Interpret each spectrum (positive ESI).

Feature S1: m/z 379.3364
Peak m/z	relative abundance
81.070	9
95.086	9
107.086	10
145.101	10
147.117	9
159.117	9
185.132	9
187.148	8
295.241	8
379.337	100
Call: Best ion formula, uncertain: C28H43+. Class: Steroids and steroid derivatives. Estimated probability 0.84. Retention 382 s.
Peak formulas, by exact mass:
  81.070: C6H9+
  95.086: C7H11+
  107.086: C8H11+
  145.101: C11H13+
  147.117: C11H15+
  159.117: C12H15+
  185.132: C14H17+
  187.148: C14H19+
  295.241: C22H31+ (loss of C6H12)
  379.337: precursor

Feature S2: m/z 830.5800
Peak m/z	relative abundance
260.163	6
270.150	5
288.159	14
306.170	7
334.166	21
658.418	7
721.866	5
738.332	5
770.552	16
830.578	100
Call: Unknown. Retention 385 s.

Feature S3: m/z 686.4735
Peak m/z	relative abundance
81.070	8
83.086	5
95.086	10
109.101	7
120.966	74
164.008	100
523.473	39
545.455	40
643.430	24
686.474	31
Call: Ion C35H70NNaO8P+, likely [M+Na]+ of C35H70NO8P; structure open. Class: Glycerophospholipids. Estimated probability 0.96. Retention 374 s.
Peak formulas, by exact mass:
  81.070: C6H9+
  83.086: C6H11+
  95.086: C7H11+
  109.101: C8H13+
  164.008: C2H8NNaO4P+
  545.455: C33H62NaO4+
  643.430: C33H65NaO8P+ (loss of C2H5N)
  686.474: precursor

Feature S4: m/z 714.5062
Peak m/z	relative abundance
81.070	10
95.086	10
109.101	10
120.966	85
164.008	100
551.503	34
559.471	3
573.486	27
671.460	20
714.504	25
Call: Ion C37H74NNaO8P+, likely [M+Na]+ of C37H74NO8P; structure open. Class: Glycerophospholipids. Estimated probability 0.97. Retention 378 s.
Peak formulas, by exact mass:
  81.070: C6H9+
  95.086: C7H11+
  109.101: C8H13+
  164.008: C2H8NNaO4P+
  573.486: C35H66NaO4+
  671.460: C35H69NaO8P+ (loss of C2H5N)
  714.504: precursor

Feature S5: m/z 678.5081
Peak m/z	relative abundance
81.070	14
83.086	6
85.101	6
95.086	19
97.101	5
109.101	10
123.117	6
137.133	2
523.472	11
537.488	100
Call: [M+H]+ of PE 31:0, C36H72NO8P (rule-based lipid annotation). Retention 375 s.
Peak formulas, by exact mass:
  81.070: C6H9+
  83.086: C6H11+
  85.101: C6H13+
  95.086: C7H11+
  97.101: C7H13+
  109.101: C8H13+
  123.117: C9H15+
  523.472: C33H63O4+
  537.488: C34H65O4+

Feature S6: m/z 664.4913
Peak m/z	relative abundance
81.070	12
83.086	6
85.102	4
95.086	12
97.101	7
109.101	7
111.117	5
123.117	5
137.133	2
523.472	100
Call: PE 30:0, C35H70NO8P, [M+H]+; phosphatidylethanolamine by its class-specific fragments. Retention 384 s.
Peak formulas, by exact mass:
  81.070: C6H9+
  83.086: C6H11+
  85.102: C6H13+
  95.086: C7H11+
  97.101: C7H13+
  109.101: C8H13+
  111.117: C8H15+
  123.117: C9H15+
  523.472: C33H63O4+

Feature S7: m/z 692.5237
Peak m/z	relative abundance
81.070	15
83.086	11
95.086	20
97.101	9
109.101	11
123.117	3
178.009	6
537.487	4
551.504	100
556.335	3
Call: Level 3: PE 32:0 | C37H74NO8P | [M+H]+. Retention 380 s.
Peak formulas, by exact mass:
  81.070: C6H9+
  83.086: C6H11+
  95.086: C7H11+
  97.101: C7H13+
  109.101: C8H13+
  537.487: C34H65O4+
  551.504: C35H67O4+

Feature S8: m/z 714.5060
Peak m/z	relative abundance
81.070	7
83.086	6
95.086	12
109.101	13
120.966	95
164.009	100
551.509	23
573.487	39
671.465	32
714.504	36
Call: Ion C37H74NNaO8P+, likely [M+Na]+ of C37H74NO8P; structure open. Estimated probability 0.97. Retention 383 s.
Peak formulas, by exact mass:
  81.070: C6H9+
  83.086: C6H11+
  95.086: C7H11+
  109.101: C8H13+
  164.009: C2H8NNaO4P+
  573.487: C35H66NaO4+
  671.465: C35H69NaO8P+ (loss of C2H5N)
  714.504: precursor

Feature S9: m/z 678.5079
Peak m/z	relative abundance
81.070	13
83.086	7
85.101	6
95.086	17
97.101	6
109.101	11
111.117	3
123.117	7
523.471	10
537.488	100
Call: phosphatidylethanolamine; PE 31:0; C36H72NO8P; [M+H]+. Retention 381 s.
Peak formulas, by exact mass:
  81.070: C6H9+
  83.086: C6H11+
  85.101: C6H13+
  95.086: C7H11+
  97.101: C7H13+
  109.101: C8H13+
  123.117: C9H15+
  523.471: C33H63O4+
  537.488: C34H65O4+

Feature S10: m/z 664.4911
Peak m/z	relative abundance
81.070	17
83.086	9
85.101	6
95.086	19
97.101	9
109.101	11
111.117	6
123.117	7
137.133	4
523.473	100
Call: Fragments are those of a phosphatidylethanolamine. Mass fits PE 30:0, C35H70NO8P, as [M+H]+. Retention 378 s.
Peak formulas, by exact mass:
  81.070: C6H9+
  83.086: C6H11+
  85.101: C6H13+
  95.086: C7H11+
  97.101: C7H13+
  109.101: C8H13+
  111.117: C8H15+
  123.117: C9H15+
  137.133: C10H17+
  523.473: C33H63O4+

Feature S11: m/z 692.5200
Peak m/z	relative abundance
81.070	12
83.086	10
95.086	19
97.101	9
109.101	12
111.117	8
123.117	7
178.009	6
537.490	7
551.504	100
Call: Level 3: PE 32:0 | C37H74NO8P | [M+H]+. Retention 385 s.
Peak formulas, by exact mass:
  81.070: C6H9+
  83.086: C6H11+
  95.086: C7H11+
  97.101: C7H13+
  109.101: C8H13+
  111.117: C8H15+
  123.117: C9H15+
  537.490: C34H65O4+
  551.504: C35H67O4+

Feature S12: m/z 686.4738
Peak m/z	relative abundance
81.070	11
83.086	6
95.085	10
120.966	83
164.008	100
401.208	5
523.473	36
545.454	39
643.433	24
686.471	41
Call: Ion C35H70NNaO8P+, likely [M+Na]+ of C35H70NO8P; structure open. Class: Glycerophospholipids. Estimated probability 0.96. Retention 379 s.
Peak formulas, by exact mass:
  81.070: C6H9+
  83.086: C6H11+
  95.085: C7H11+
  164.008: C2H8NNaO4P+
  401.208: C18H35NaO6P+
  545.454: C33H62NaO4+
  643.433: C33H65NaO8P+ (loss of C2H5N)
  686.471: precursor

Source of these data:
Organism: Bacillus subtilis
Acquired on: Q Exactive
Medium: LB
Title: Bacilus subtilis fungus interaction II
